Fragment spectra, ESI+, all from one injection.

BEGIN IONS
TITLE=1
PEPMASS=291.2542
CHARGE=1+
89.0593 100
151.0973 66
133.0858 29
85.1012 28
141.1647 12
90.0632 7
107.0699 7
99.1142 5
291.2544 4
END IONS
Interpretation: Ion C16H35O4+, likely [M+H]+ of C16H34O4; structure open. Class: Organooxygen compounds. (p = 0.97). Retention time: 4.9 min.
Annotated peaks: 291.2544 C16H35O4+ precursor; 151.0973 C6H15O4+; 141.1647 C10H21+; 107.0699 C4H11O3+; 85.1012 C6H13+
Ranked candidates for C16H34O4 [M+H]+: 2-[2-(2-decoxyethoxy)ethoxy]ethanol, CCCCCCCCCCOCCOCCOCCO 30%; 2-[2-[2-(8-methylnonoxy)ethoxy]ethoxy]ethanol, CC(C)CCCCCCCOCCOCCOCCO 16%; 2-[2-[2-(7-methylnonoxy)ethoxy]ethoxy]ethanol, CCC(C)CCCCCCOCCOCCOCCO 6%; 2-[2-[2-(3-methylnonoxy)ethoxy]ethoxy]ethanol, CCCCCCC(C)CCOCCOCCOCCO 6%; something else 42%

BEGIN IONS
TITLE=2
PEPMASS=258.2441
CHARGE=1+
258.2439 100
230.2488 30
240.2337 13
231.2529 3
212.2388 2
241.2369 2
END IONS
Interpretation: Ion C15H32NO2+, likely [M+H]+ of C15H31NO2; structure open. (p = 0.95). Retention time: 4.9 min.
Annotated peaks: 258.2439 C15H32NO2+ precursor; 240.2337 C15H30NO+ (loss of H2O); 230.2488 C14H32NO+ (loss of CO)

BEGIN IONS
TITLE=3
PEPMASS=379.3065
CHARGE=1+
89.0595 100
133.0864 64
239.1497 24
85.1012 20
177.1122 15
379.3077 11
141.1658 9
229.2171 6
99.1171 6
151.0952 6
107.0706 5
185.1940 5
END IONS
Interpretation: Level 3: related to the [M+H]+ ion of Laureth-5, CCCCCCCCCCCCOCCOCCOCCOCCOCCO, with -C2H4 (-28.0313 Da). Formula C20H42O6, [M+H]+. Probably C2H4 fewer (chain two carbons shorter); the site is not known. Treat the relationship as a lead only. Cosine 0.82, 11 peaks. Retention time: 4.9 min.
Annotated peaks: 379.3077 C20H43O6+ precursor; 239.1497 C10H23O6+; 177.1122 C8H17O4+; 133.0864 C6H13O3+; 99.1171 C7H15+; 89.0595 C4H9O2+; 85.1012 C6H13+

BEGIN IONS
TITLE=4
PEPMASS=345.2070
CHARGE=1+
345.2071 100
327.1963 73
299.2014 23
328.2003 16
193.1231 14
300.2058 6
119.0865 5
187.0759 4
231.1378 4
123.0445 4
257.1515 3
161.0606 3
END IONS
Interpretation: Formula C21H28O4, ion [M+H]+. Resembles 11-Nor-9-carboxy-.DELTA.9-THC (CCCCCc1cc(O)c2c(c1)OC(C)(C)C1CCC(C(=O)O)=CC21) but not peak for peak; possibly an isomer. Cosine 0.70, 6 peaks. Retention time: 5.0 min.
Annotated peaks: 345.2071 C21H29O4+ precursor; 327.1963 C21H27O3+ (loss of H2O); 299.2014 C20H27O2+ (loss of CH2O2); 193.1231 C12H17O2+; 123.0445 C7H7O2+

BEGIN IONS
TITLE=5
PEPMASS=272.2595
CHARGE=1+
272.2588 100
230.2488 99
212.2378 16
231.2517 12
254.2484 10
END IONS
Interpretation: Ion formula C16H34NO2+; adduct and structure open. Class: Carboxylic acids and derivatives. May be an in-source fragment. (p = 1.00). Retention time: 5.1 min.
Annotated peaks: 272.2588 C16H34NO2+ precursor; 254.2484 C16H32NO+ (loss of H2O); 230.2488 C14H32NO+ (loss of C2H2O); 212.2378 C14H30N+ (loss of C2H4O2)

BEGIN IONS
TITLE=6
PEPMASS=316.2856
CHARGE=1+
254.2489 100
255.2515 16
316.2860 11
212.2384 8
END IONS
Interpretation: Ion C18H38NO3+, likely [M+H]+ of C18H37NO3; structure open. Class: Carboxylic acids and derivatives. (p = 0.97). Retention time: 5.1 min.
Annotated peaks: 316.2860 C18H38NO3+ precursor; 254.2489 C16H32NO+ (loss of C2H6O2); 212.2384 C14H30N+
Ranked candidates for C18H37NO3 [M+H]+: CCCCCCCCCCCCN(CCOCCO)C(C)=O (in silico) 16%; something else 84%

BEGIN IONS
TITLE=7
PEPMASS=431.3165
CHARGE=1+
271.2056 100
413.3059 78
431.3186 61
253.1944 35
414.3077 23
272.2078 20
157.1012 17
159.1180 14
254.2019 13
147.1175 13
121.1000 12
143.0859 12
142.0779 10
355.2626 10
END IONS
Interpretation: Ion formula C27H43O4+; adduct and structure open. (p = 1.00). Retention time: 5.1 min.
Annotated peaks: 431.3186 C27H43O4+ precursor; 413.3059 C27H41O3+ (loss of H2O); 355.2626 C24H35O2+ (loss of C3H8O2); 271.2056 C19H27O+; 253.1944 C19H25+; 159.1180 C12H15+; 157.1012 C12H13+; 147.1175 C11H15+; 143.0859 C11H11+; 142.0779 C11H10+•

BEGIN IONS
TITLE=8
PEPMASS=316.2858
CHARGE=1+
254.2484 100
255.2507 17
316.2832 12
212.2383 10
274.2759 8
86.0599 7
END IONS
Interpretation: Ion C18H38NO3+, likely [M+H]+ of C18H37NO3; structure open. Class: Carboxylic acids and derivatives. (p = 0.97). Retention time: 5.1 min.
Annotated peaks: 316.2832 C18H38NO3+ precursor; 254.2484 C16H32NO+ (loss of C2H6O2); 212.2383 C14H30N+; 86.0599 C4H8NO+
Ranked candidates for C18H37NO3 [M+H]+: CCCCCCCCCCCCN(CCOCCO)C(C)=O (in silico) 16%; something else 84%

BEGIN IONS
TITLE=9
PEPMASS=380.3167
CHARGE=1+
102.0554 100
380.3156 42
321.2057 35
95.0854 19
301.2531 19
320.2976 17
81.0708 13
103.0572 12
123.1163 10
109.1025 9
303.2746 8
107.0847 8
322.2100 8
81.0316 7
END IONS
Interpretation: Ion formula C23H42NO3+; adduct and structure open. (p = 0.99). Retention time: 5.1 min.
Annotated peaks: 380.3156 C23H42NO3+ precursor; 301.2531 C21H33O+ (loss of C2H9NO2); 123.1163 C9H15+; 107.0847 C8H11+; 102.0554 C4H8NO2+; 95.0854 C7H11+; 81.0708 C6H9+

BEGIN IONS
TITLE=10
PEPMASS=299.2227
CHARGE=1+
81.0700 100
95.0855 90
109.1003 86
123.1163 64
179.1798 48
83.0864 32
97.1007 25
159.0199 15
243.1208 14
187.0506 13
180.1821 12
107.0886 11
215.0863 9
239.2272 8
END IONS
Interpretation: Ion C17H31O4+, likely [M+H]+ of C17H30O4; structure open. (p = 0.94). Retention time: 5.2 min.
Annotated peaks: 179.1798 C13H23+; 123.1163 C9H15+; 97.1007 C7H13+; 95.0855 C7H11+; 83.0864 C6H11+; 81.0700 C6H9+

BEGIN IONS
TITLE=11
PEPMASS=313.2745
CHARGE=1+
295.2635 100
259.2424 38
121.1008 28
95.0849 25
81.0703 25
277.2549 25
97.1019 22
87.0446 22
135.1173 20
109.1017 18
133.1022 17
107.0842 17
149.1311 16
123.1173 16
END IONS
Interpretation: Ion formula C19H37O3+; adduct and structure open. (p = 0.99). Retention time: 5.2 min.
Annotated peaks: 295.2635 C19H35O2+ (loss of H2O); 259.2424 C19H31+ (loss of 3 H2O); 135.1173 C10H15+; 133.1022 C10H13+; 123.1173 C9H15+; 121.1008 C9H13+; 109.1017 C8H13+; 97.1019 C7H13+; 95.0849 C7H11+; 87.0446 C4H7O2+; 81.0703 C6H9+

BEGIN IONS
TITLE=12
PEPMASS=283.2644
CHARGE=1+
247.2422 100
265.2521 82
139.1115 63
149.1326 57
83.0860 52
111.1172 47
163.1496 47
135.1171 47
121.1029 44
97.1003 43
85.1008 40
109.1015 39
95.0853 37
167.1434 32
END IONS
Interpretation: Ion formula C18H35O2+; adduct and structure open. (p = 1.00). Retention time: 5.5 min.
Annotated peaks: 265.2521 C18H33O+ (loss of H2O); 247.2422 C18H31+ (loss of 2 H2O); 167.1434 C11H19O+; 149.1326 C11H17+; 139.1115 C9H15O+; 135.1171 C10H15+; 111.1172 C8H15+; 109.1015 C8H13+; 97.1003 C7H13+; 95.0853 C7H11+; 85.1008 C6H13+; 83.0860 C6H11+

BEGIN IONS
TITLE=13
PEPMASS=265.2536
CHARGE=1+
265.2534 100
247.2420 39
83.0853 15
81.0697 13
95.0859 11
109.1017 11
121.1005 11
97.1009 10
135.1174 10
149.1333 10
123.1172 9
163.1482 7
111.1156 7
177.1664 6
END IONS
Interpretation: Ion formula C18H33O+; adduct and structure open. Class: Fatty Acyls. (p = 1.00). Retention time: 5.5 min.
Annotated peaks: 265.2534 C18H33O+ precursor; 247.2420 C18H31+ (loss of H2O); 163.1482 C12H19+; 149.1333 C11H17+; 135.1174 C10H15+; 123.1172 C9H15+; 121.1005 C9H13+; 109.1017 C8H13+; 97.1009 C7H13+; 95.0859 C7H11+; 83.0853 C6H11+; 81.0697 C6H9+

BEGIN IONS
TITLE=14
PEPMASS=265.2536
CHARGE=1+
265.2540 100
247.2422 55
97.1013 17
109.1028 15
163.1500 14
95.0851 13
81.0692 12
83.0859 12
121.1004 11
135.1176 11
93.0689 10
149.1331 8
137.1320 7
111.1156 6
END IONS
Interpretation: Ion formula C18H33O+; adduct and structure open. (p = 1.00). Retention time: 5.5 min.
Annotated peaks: 265.2540 C18H33O+ precursor; 247.2422 C18H31+ (loss of H2O); 149.1331 C11H17+; 137.1320 C10H17+; 135.1176 C10H15+; 121.1004 C9H13+; 97.1013 C7H13+; 95.0851 C7H11+; 83.0859 C6H11+; 81.0692 C6H9+

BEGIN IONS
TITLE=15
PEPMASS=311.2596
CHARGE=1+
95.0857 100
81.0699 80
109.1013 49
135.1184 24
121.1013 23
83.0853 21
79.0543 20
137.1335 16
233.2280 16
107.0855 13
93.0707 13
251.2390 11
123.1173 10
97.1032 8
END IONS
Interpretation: Ion formula C19H35O3+; adduct and structure open. Class: Fatty Acyls. (p = 1.00). Retention time: 5.5 min.
Annotated peaks: 137.1335 C10H17+; 123.1173 C9H15+; 121.1013 C9H13+; 109.1013 C8H13+; 107.0855 C8H11+; 95.0857 C7H11+; 93.0707 C7H9+; 83.0853 C6H11+; 81.0699 C6H9+; 79.0543 C6H7+

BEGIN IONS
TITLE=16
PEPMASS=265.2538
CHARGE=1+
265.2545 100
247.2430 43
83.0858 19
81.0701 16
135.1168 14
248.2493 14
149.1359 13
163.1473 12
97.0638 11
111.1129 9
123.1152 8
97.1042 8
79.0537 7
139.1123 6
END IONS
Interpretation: Ion formula C18H33O+; adduct and structure open. (p = 1.00). Retention time: 5.6 min.
Annotated peaks: 265.2545 C18H33O+ precursor; 247.2430 C18H31+ (loss of H2O); 163.1473 C12H19+; 139.1123 C9H15O+; 135.1168 C10H15+; 83.0858 C6H11+; 81.0701 C6H9+; 79.0537 C6H7+

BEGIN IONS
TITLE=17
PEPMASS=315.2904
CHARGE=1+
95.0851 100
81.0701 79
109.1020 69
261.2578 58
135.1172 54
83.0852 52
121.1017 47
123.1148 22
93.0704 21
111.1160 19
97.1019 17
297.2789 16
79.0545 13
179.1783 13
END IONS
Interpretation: Ion C19H39O3+, likely [M+H]+ of C19H38O3; structure open. (p = 0.93). Retention time: 5.6 min.
Annotated peaks: 297.2789 C19H37O2+ (loss of H2O); 261.2578 C19H33+ (loss of 3 H2O); 135.1172 C10H15+; 121.1017 C9H13+; 111.1160 C8H15+; 109.1020 C8H13+; 97.1019 C7H13+; 95.0851 C7H11+; 93.0704 C7H9+; 83.0852 C6H11+; 81.0701 C6H9+; 79.0545 C6H7+

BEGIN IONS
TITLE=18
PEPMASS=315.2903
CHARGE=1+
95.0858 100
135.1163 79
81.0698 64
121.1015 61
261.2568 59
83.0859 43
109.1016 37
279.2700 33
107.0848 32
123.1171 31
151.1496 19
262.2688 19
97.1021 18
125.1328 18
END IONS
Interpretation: Ion C19H39O3+, likely [M+H]+ of C19H38O3; structure open. (p = 0.92). Retention time: 5.6 min.
Annotated peaks: 279.2700 C19H35O+ (loss of 2 H2O); 261.2568 C19H33+ (loss of 3 H2O); 135.1163 C10H15+; 125.1328 C9H17+; 123.1171 C9H15+; 121.1015 C9H13+; 109.1016 C8H13+; 107.0848 C8H11+; 97.1021 C7H13+; 95.0858 C7H11+; 83.0859 C6H11+; 81.0698 C6H9+

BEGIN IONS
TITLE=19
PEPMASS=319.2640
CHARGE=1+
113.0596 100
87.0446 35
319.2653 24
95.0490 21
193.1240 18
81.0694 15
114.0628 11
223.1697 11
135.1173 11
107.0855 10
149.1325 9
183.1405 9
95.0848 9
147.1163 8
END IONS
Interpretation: Ion formula C21H35O2+; adduct and structure open. (p = 1.00). Retention time: 5.7 min.
Annotated peaks: 319.2653 C21H35O2+ precursor; 223.1697 C14H23O2+ (loss of C7H12); 149.1325 C11H17+; 147.1163 C11H15+; 135.1173 C10H15+; 113.0596 C6H9O2+; 107.0855 C8H11+; 95.0848 C7H11+; 95.0490 C6H7O+; 87.0446 C4H7O2+; 81.0694 C6H9+

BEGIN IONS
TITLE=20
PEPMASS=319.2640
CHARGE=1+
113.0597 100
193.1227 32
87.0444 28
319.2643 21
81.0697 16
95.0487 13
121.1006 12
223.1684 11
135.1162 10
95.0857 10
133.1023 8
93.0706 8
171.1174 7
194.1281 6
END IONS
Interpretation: Ion formula C21H35O2+; adduct and structure open. (p = 1.00). Retention time: 5.7 min.
Annotated peaks: 319.2643 C21H35O2+ precursor; 223.1684 C14H23O2+ (loss of C7H12); 193.1227 C12H17O2+; 171.1174 C13H15+; 135.1162 C10H15+; 121.1006 C9H13+; 113.0597 C6H9O2+; 95.0857 C7H11+; 95.0487 C6H7O+; 93.0706 C7H9+; 87.0444 C4H7O2+; 81.0697 C6H9+

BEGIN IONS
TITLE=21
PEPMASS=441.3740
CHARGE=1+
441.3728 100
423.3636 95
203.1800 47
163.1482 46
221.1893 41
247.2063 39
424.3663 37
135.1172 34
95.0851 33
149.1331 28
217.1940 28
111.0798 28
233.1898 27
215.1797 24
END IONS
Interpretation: Ion formula C30H49O2+; adduct and structure open. Class: Prenol lipids. (p = 1.00). Retention time: 5.7 min.
Annotated peaks: 441.3728 C30H49O2+ precursor; 423.3636 C30H47O+ (loss of H2O); 247.2063 C17H27O+; 233.1898 C16H25O+; 221.1893 C15H25O+; 215.1797 C16H23+; 203.1800 C15H23+; 163.1482 C12H19+; 149.1331 C11H17+; 135.1172 C10H15+; 111.0798 C7H11O+; 95.0851 C7H11+

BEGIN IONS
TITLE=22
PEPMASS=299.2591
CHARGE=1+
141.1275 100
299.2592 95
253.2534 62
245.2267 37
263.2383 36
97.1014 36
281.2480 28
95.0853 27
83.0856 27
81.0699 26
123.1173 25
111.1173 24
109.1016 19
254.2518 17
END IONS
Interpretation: Ion formula C18H35O3+; adduct and structure open. Class: Fatty Acyls. (p = 1.00). Retention time: 5.7 min.
Annotated peaks: 299.2592 C18H35O3+ precursor; 281.2480 C18H33O2+ (loss of H2O); 263.2383 C18H31O+ (loss of 2 H2O); 253.2534 C17H33O+ (loss of CH2O2); 245.2267 C18H29+ (loss of 3 H2O); 141.1275 C9H17O+; 123.1173 C9H15+; 111.1173 C8H15+; 109.1016 C8H13+; 97.1014 C7H13+; 95.0853 C7H11+; 83.0856 C6H11+; 81.0699 C6H9+

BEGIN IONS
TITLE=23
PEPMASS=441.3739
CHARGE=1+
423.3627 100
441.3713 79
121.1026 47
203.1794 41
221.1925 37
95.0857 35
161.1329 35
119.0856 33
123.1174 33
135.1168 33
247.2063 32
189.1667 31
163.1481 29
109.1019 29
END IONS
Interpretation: Ion formula C30H49O2+; adduct and structure open. Class: Prenol lipids. (p = 1.00). Retention time: 5.7 min.
Annotated peaks: 441.3713 C30H49O2+ precursor; 423.3627 C30H47O+ (loss of H2O); 247.2063 C17H27O+; 203.1794 C15H23+; 163.1481 C12H19+; 161.1329 C12H17+; 135.1168 C10H15+; 123.1174 C9H15+; 119.0856 C9H11+; 109.1019 C8H13+; 95.0857 C7H11+

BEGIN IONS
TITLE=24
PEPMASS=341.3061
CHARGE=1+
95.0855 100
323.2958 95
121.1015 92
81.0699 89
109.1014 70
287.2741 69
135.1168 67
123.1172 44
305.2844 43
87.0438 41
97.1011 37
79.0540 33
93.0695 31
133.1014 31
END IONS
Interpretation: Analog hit: MG 18:2 | [M+H]+ | delta -13.9793 | +H2 -O. So [M+H]+ of C21H40O3. Treat the relationship as a lead only. Retention time: 5.8 min.
Annotated peaks: 323.2958 C21H39O2+ (loss of H2O); 135.1168 C10H15+; 133.1014 C10H13+; 123.1172 C9H15+; 121.1015 C9H13+; 109.1014 C8H13+; 97.1011 C7H13+; 95.0855 C7H11+; 93.0695 C7H9+; 81.0699 C6H9+; 79.0540 C6H7+

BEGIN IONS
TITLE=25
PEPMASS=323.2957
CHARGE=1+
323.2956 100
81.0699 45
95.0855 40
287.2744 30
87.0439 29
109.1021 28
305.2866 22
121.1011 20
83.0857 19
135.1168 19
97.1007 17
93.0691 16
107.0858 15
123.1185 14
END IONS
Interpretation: Ion formula C21H39O2+; adduct and structure open. (p = 1.00). Retention time: 5.8 min.
Annotated peaks: 323.2956 C21H39O2+ precursor; 287.2744 C21H35+ (loss of 2 H2O); 135.1168 C10H15+; 121.1011 C9H13+; 109.1021 C8H13+; 107.0858 C8H11+; 97.1007 C7H13+; 95.0855 C7H11+; 93.0691 C7H9+; 87.0439 C4H7O2+; 83.0857 C6H11+; 81.0699 C6H9+

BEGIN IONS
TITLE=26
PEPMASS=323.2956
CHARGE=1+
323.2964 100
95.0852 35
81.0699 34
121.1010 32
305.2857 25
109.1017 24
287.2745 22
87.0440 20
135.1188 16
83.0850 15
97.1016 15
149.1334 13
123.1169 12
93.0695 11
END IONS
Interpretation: Ion formula C21H39O2+; adduct and structure open. (p = 1.00) May be an in-source fragment of scan 24. Retention time: 5.8 min.
Annotated peaks: 323.2964 C21H39O2+ precursor; 305.2857 C21H37O+ (loss of H2O); 287.2745 C21H35+ (loss of 2 H2O); 149.1334 C11H17+; 123.1169 C9H15+; 121.1010 C9H13+; 109.1017 C8H13+; 97.1016 C7H13+; 95.0852 C7H11+; 93.0695 C7H9+; 87.0440 C4H7O2+; 83.0850 C6H11+; 81.0699 C6H9+

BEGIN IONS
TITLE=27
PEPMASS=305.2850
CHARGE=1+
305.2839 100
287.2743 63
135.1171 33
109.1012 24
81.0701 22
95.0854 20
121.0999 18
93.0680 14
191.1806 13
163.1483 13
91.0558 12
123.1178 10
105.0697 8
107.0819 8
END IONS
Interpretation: Ion formula C21H37O+; adduct and structure open. (p = 0.99) Possibly an in-source product of scan 24. Retention time: 5.8 min.
Annotated peaks: 305.2839 C21H37O+ precursor; 287.2743 C21H35+ (loss of H2O); 191.1806 C14H23+; 163.1483 C12H19+; 135.1171 C10H15+; 123.1178 C9H15+; 109.1012 C8H13+; 105.0697 C8H9+; 95.0854 C7H11+; 81.0701 C6H9+

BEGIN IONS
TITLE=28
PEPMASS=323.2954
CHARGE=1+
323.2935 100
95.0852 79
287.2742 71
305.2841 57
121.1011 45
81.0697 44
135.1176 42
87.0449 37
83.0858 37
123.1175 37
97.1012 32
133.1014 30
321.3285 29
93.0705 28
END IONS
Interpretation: Ion formula C21H39O2+; adduct and structure open. (p = 0.99). Retention time: 5.8 min.
Annotated peaks: 323.2935 C21H39O2+ precursor; 305.2841 C21H37O+ (loss of H2O); 287.2742 C21H35+ (loss of 2 H2O); 135.1176 C10H15+; 133.1014 C10H13+; 123.1175 C9H15+; 121.1011 C9H13+; 97.1012 C7H13+; 95.0852 C7H11+; 93.0705 C7H9+; 87.0449 C4H7O2+; 83.0858 C6H11+; 81.0697 C6H9+

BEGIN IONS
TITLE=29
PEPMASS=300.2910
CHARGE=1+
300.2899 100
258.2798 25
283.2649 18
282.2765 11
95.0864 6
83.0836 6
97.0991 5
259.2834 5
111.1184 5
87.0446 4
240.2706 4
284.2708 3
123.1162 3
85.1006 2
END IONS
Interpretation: Ion formula C18H38NO2+; adduct and structure open. (p = 1.00). Retention time: 5.9 min.
Annotated peaks: 300.2899 C18H38NO2+ precursor; 283.2649 C18H35O2+ (loss of NH3); 258.2798 C16H36NO+ (loss of C2H2O); 123.1162 C9H15+; 95.0864 C7H11+; 87.0446 C4H7O2+; 85.1006 C6H13+
Ranked candidates for C18H37NO2 [M+H]+: Palmitoylethanolamide, CCCCCCCCCCCCCCCC(=O)NCCO 10%; something else 90%

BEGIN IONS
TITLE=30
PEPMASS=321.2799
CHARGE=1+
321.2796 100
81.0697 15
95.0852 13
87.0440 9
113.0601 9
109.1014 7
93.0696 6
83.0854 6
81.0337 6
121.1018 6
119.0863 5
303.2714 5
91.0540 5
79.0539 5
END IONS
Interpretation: Ion formula C21H37O2+; adduct and structure open. (p = 1.00). Retention time: 5.9 min.
Annotated peaks: 321.2796 C21H37O2+ precursor; 121.1018 C9H13+; 119.0863 C9H11+; 113.0601 C6H9O2+; 109.1014 C8H13+; 95.0852 C7H11+; 93.0696 C7H9+; 91.0540 C7H7+; 87.0440 C4H7O2+; 83.0854 C6H11+; 81.0697 C6H9+; 81.0337 C5H5O+; 79.0539 C6H7+

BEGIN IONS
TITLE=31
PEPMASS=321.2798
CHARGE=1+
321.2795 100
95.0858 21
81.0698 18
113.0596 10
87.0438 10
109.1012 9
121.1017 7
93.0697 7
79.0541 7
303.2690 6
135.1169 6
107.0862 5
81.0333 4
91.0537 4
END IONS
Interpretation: Ion formula C21H37O2+; adduct and structure open. (p = 1.00). Retention time: 5.9 min.
Annotated peaks: 321.2795 C21H37O2+ precursor; 303.2690 C21H35O+ (loss of H2O); 135.1169 C10H15+; 121.1017 C9H13+; 113.0596 C6H9O2+; 109.1012 C8H13+; 107.0862 C8H11+; 95.0858 C7H11+; 93.0697 C7H9+; 91.0537 C7H7+; 87.0438 C4H7O2+; 81.0698 C6H9+; 81.0333 C5H5O+; 79.0541 C6H7+

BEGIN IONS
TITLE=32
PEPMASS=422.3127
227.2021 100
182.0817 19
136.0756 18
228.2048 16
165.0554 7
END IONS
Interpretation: Unassigned. Retention time: 6.0 min.

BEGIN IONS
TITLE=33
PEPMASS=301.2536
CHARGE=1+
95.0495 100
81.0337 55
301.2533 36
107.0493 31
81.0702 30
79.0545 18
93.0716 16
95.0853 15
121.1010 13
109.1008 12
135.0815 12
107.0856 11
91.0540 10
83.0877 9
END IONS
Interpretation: Ion formula C21H33O+; adduct and structure open. (p = 0.99). Retention time: 6.3 min.
Annotated peaks: 301.2533 C21H33O+ precursor; 135.0815 C9H11O+; 121.1010 C9H13+; 109.1008 C8H13+; 107.0856 C8H11+; 107.0493 C7H7O+; 95.0853 C7H11+; 95.0495 C6H7O+; 91.0540 C7H7+; 81.0702 C6H9+; 81.0337 C5H5O+; 79.0545 C6H7+

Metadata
Source: Homo sapiens
MS platform: maXis
Preparation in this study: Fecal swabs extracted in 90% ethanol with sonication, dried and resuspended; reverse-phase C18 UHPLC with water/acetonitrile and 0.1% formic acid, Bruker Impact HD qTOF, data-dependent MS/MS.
Sample metadata: extract: 90% ethanol; material: feces (swab extract)
Dataset: AMG 500 09202016
Accession: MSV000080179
